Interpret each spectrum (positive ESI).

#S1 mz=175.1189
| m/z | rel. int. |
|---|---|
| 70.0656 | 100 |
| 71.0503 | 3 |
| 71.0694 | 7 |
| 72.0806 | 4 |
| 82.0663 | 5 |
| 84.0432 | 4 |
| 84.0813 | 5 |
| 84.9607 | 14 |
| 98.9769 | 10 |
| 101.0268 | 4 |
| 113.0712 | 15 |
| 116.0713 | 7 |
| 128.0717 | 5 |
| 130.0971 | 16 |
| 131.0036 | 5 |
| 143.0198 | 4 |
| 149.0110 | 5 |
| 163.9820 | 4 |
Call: Ion formula C6H15N4O2+; adduct and structure open. Likely class: Carboxylic acids and derivatives. Eluted at 0.2 min.
Candidates, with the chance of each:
- 0.38 Arginine, NC(N)=NCCCC(N)C(=O)O as [M+H]+
- 0.05 2-amino-5-(iminomethylideneamino)pentanoic acid, N=C=NCCCC(N)C(=O)O as [M+NH4]+
- 0.57 not listed

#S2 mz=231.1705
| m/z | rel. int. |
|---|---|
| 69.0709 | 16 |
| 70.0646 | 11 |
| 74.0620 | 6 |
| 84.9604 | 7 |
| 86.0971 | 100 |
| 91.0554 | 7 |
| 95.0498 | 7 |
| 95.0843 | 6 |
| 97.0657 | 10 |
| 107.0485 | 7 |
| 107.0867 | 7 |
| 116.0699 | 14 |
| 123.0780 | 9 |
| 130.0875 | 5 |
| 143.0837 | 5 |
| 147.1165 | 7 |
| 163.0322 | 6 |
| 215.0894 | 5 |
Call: C11H23N2O3+; most likely C11H22N2O3 as [M+H]+. No structure assigned. Likely class: Carboxylic acids and derivatives. Eluted at 0.8 min.
Candidates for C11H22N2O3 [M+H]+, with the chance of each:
- 0.06 Leucylvaline, CC(C)CC(N)C(=O)NC(C(=O)O)C(C)C
- 0.04 H-Ile-Val-OH, CCC(C)C(N)C(=O)NC(C(=O)O)C(C)C
- 0.90 not listed

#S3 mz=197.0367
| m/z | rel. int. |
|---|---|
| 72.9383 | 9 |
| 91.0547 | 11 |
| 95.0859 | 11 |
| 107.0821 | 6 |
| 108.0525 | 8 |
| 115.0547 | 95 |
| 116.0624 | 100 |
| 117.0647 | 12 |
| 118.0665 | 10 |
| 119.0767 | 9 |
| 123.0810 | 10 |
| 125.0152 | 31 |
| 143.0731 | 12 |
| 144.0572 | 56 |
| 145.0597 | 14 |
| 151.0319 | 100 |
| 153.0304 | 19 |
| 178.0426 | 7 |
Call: C10H10ClO2+; most likely C10H9ClO2 as [M+H]+. No structure assigned. Eluted at 1.8 min.

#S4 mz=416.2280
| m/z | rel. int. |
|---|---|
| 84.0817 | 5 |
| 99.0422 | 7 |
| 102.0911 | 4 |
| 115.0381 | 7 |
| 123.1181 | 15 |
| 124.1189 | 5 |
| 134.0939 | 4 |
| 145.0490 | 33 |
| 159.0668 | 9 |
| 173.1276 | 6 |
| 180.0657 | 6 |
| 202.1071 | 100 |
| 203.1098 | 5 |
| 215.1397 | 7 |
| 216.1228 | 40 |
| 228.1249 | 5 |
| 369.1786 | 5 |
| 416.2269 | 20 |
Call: C20H34NO8+; most likely C20H33NO8 as [M+H]+. No structure assigned. Eluted at 3.5 min.

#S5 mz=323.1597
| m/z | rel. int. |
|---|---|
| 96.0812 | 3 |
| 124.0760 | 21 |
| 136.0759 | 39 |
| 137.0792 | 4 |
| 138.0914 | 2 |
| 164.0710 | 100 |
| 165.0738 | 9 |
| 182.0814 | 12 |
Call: Main product ions: 164.0710 C9H10NO2+, 136.0759 C8H10NO+, 124.0760 C7H10NO+. Ion formula C16H23N2O5+; adduct and structure open. Eluted at 3.7 min.

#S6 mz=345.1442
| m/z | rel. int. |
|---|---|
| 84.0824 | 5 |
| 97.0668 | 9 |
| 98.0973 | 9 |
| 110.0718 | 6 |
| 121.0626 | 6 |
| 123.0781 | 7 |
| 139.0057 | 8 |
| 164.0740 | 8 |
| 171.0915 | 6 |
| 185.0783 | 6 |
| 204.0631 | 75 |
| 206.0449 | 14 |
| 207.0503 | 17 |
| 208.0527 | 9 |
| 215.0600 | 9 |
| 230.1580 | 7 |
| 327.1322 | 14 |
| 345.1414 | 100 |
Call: Ion formula C16H22N2NaO5+; adduct and structure open. This ion alone may not settle the call. Eluted at 3.7 min.

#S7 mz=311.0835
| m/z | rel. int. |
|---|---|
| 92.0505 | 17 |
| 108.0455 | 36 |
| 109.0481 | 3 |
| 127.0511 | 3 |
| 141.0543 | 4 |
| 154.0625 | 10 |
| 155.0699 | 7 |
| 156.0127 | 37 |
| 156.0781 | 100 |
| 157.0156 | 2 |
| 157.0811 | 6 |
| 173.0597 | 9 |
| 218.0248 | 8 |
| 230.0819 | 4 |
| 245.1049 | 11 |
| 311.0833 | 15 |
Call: Ion formula C12H15N4O4S+; adduct and structure open. Likely class: Benzene and substituted derivatives. Eluted at 4.3 min.

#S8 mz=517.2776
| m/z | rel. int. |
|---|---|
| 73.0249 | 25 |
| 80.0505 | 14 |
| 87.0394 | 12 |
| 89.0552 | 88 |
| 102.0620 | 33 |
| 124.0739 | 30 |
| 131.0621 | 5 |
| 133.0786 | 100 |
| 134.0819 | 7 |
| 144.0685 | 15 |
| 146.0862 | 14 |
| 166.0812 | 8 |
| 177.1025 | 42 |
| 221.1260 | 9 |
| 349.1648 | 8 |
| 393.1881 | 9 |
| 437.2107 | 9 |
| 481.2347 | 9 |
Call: Not annotated. Eluted at 5.1 min.

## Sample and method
Organism: Homo sapiens
MS platform: maXis
Method: C18 RP-UHPLC, positive ESI, Bruker maXis Impact HD
Material: feces (swab extract)
Extract: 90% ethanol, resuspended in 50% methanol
Title: feeding study
